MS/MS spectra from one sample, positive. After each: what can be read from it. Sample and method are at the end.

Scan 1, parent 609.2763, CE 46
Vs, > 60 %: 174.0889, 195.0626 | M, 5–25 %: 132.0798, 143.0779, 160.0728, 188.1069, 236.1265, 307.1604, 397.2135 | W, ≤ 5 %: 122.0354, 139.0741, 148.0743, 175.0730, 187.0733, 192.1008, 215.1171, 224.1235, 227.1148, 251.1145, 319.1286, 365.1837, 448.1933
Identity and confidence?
Reserpine, COC(=O)C1C2CC3c4[nH]c5cc(OC)ccc5c4CCN3CC2CC(OC(=O)c2cc(OC)c(OC)c(OC)c2)C1OC or a close isomer (C33H40N2O9, [M+H]+). Likely class: Corynanthean-type alkaloids. Confidence 0.96. Retention 1001 s.
Candidates for C33H40N2O9 [M+H]+, with the chance of each: Reserpine, COC(=O)C1C2CC3c4[nH]c5cc(OC)ccc5c4CCN3CC2CC(OC(=O)c2cc(OC)c(OC)c(OC)c2)C1OC 0.39 | Methoserpidine, COC(=O)C1C2CC3c4[nH]c5ccc(OC)cc5c4CCN3CC2CC(OC(=O)c2cc(OC)c(OC)c(OC)c2)C1OC 0.09 | something else 0.52
Fragment ions: 132.0798 = C9H10N+ | 139.0741 = C8H11O2+ | 148.0743 = C9H10NO+ | 174.0889 = C11H12NO+ | 187.0733 = C12H11O2+ | 192.1008 = C11H14NO2+ | 195.0626 = C10H11O4+ | 227.1148 = C14H15N2O+ | 236.1265 = C13H18NO3+

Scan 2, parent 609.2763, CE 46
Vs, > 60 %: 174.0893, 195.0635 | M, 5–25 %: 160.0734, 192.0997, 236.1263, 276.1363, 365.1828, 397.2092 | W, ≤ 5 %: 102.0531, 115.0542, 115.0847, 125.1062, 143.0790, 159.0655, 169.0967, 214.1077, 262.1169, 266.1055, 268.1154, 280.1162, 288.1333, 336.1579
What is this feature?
Tentative: Reserpine (C33H40N2O9, [M+H]+), O(C)C(=O)C1C2CC3c4[nH]c5cc(OC)ccc5c4CCN3CC2CC(OC(=O)c2cc(OC)c(OC)c(OC)c2)C1OC, or a close isomer. Compound class: Alkaloids and derivatives > Yohimbine alkaloids. Retention 982 s.
Fragment ions: 160.0734 = C10H10NO+ | 174.0893 = C11H12NO+ | 192.0997 = C11H14NO2+ | 195.0635 = C10H11O4+ | 236.1263 = C13H18NO3+ | 276.1363 = C19H18NO+ | 365.1828 = C22H25N2O3+ | 397.2092 = C23H29N2O4+

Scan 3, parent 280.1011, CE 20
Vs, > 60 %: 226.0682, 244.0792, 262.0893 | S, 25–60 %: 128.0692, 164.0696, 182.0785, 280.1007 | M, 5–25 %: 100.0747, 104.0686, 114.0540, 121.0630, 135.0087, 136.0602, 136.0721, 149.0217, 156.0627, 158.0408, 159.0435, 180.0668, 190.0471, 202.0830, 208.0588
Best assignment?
C10H18NO8+; most likely C10H17NO8 as [M+H]+. No structure assigned. Confidence 0.94. Retention 860 s.
Fragment ions: 100.0747 = C5H10NO+ | 104.0686 = C4H10NO2+ | 114.0540 = C5H8NO2+ | 121.0630 = C8H9O+ | 128.0692 = C6H10NO2+ | 149.0217 = C8H5O3+ | 164.0696 = C9H10NO2+ | 182.0785 = C9H12NO3+ (loss of CH6O5) | 190.0471 = C10H8NO3+ (loss of H10O5) | 208.0588 = C10H10NO4+ (loss of H8O4) | 226.0682 = C10H12NO5+ (loss of 3 H2O) | 244.0792 = C10H14NO6+ (loss of 2 H2O) | 262.0893 = C10H16NO7+ (loss of H2O) | 280.1007 = precursor

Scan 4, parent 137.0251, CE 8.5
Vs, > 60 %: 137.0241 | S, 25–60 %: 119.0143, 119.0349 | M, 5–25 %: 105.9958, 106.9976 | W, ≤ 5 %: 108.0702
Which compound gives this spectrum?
No annotation. Retention 1006 s.

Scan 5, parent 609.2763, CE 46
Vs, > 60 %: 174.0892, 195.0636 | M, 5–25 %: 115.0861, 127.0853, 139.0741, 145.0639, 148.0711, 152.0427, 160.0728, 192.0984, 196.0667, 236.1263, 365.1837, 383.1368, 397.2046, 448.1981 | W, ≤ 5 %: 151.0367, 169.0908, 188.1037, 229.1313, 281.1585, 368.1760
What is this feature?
[M+H]+ of C33H40N2O9. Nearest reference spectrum Reserpine, COC(=O)C1C2CC3c4[nH]c5cc(OC)ccc5c4CCN3CC2CC(OC(=O)c2cc(OC)c(OC)c(OC)c2)C1OC; the fit is partial, so an isomer is as likely. Class: Alkaloids and derivatives > Yohimbine alkaloids. Retention 1013 s.
Fragment ions: 174.0892 = C11H12NO+ | 195.0636 = C10H11O4+ | 236.1263 = C13H18NO3+

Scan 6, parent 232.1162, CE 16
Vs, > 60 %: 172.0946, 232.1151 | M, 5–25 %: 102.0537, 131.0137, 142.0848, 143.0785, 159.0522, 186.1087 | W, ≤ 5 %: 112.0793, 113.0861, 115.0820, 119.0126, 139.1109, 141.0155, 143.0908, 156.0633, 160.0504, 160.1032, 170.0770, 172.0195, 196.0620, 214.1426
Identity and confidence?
Composition C10H18NO5+; not identified further. Likely class: Carboxylic acids and derivatives. Confidence 0.95. Retention 871 s.
Fragment ions: 102.0537 = C4H8NO2+ | 139.1109 = C9H15O+ (loss of CH3NO4) | 142.0848 = C7H12NO2+ (loss of C3H6O3) | 156.0633 = C7H10NO3+ (loss of C3H8O2) | 172.0946 = C8H14NO3+ (loss of C2H4O2) | 232.1151 = precursor

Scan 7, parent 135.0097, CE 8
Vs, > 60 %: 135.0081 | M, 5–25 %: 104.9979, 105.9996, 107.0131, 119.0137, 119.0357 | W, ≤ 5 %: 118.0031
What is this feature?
Not annotated. Retention 999 s.

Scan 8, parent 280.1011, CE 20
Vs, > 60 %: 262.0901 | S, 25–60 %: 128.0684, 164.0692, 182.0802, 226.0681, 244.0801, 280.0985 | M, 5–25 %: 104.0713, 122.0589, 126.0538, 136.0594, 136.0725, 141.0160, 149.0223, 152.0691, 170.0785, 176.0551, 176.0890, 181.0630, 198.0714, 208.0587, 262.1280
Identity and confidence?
C10H18NO8+; most likely C10H17NO8 as [M+H]+. No structure assigned. Confidence 0.95. Retention 890 s.
Fragment ions: 122.0589 = C7H8NO+ | 126.0538 = C6H8NO2+ | 128.0684 = C6H10NO2+ | 136.0594 = C4H10NO4+ | 141.0160 = C6H5O4+ | 149.0223 = C8H5O3+ | 152.0691 = C8H10NO2+ | 164.0692 = C9H10NO2+ | 170.0785 = C8H12NO3+ | 176.0890 = C7H14NO4+ | 182.0802 = C9H12NO3+ (loss of CH6O5) | 208.0587 = C10H10NO4+ (loss of H8O4) | 226.0681 = C10H12NO5+ (loss of 3 H2O) | 244.0801 = C10H14NO6+ (loss of 2 H2O) | 262.0901 = C10H16NO7+ (loss of H2O) | 280.0985 = precursor

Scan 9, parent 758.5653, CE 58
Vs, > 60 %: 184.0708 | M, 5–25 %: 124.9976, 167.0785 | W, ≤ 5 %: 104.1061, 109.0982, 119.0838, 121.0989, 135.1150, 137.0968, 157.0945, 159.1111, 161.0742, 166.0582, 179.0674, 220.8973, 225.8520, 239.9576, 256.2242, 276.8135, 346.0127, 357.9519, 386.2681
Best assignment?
Lipid: PC 34:2 (C42H80NO8P, [M+H]+). Retention 1015 s.
Fragment ions: 124.9976 = C2H6O4P+ | 184.0708 = C5H15NO4P+

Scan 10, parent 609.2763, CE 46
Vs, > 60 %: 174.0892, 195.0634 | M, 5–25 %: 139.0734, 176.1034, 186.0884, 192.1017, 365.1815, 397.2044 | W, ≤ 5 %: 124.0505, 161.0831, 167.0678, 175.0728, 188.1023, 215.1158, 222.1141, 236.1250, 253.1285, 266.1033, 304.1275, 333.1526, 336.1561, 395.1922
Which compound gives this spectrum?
Tentative: Reserpine (C33H40N2O9, [M+H]+), COC(=O)C1C2CC3c4[nH]c5cc(OC)ccc5c4CCN3CC2CC(OC(=O)c2cc(OC)c(OC)c(OC)c2)C1OC, or a close isomer. Class: Alkaloids and derivatives / Yohimbine alkaloids. Retention 991 s.
Fragment ions: 139.0734 = C8H11O2+ | 167.0678 = C9H11O3+ | 174.0892 = C11H12NO+ | 195.0634 = C10H11O4+ | 215.1158 = C13H15N2O+ | 236.1250 = C13H18NO3+ | 336.1561 = C21H22NO3+ | 365.1815 = C22H25N2O3+

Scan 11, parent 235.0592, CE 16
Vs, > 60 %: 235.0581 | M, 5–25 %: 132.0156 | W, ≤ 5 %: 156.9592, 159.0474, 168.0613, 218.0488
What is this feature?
No confident match or formula. Retention 923 s.

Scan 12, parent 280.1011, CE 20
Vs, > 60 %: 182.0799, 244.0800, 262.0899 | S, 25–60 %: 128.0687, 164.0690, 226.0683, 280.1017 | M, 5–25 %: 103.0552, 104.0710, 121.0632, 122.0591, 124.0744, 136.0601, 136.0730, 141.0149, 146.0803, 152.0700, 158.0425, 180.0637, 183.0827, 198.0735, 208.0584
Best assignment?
C10H18NO8+; most likely C10H17NO8 as [M+H]+. No structure assigned. Confidence 0.96. Retention 870 s.
Fragment ions: 121.0632 = C8H9O+ | 122.0591 = C7H8NO+ | 124.0744 = C7H10NO+ | 128.0687 = C6H10NO2+ | 146.0803 = C6H12NO3+ | 152.0700 = C8H10NO2+ | 158.0425 = C6H8NO4+ | 164.0690 = C9H10NO2+ | 180.0637 = C9H10NO3+ | 182.0799 = C9H12NO3+ (loss of CH6O5) | 198.0735 = C9H12NO4+ (loss of CH6O4) | 208.0584 = C10H10NO4+ (loss of H8O4) | 226.0683 = C10H12NO5+ (loss of 3 H2O) | 244.0800 = C10H14NO6+ (loss of 2 H2O) | 262.0899 = C10H16NO7+ (loss of H2O) | 280.1017 = precursor

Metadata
Source: Homo sapiens
Mass spectrometer: Agilent 6550 QTOF
Method: HILIC positive mode
Clinical group: unexplained infertility
Material: follicular fluid
Sample: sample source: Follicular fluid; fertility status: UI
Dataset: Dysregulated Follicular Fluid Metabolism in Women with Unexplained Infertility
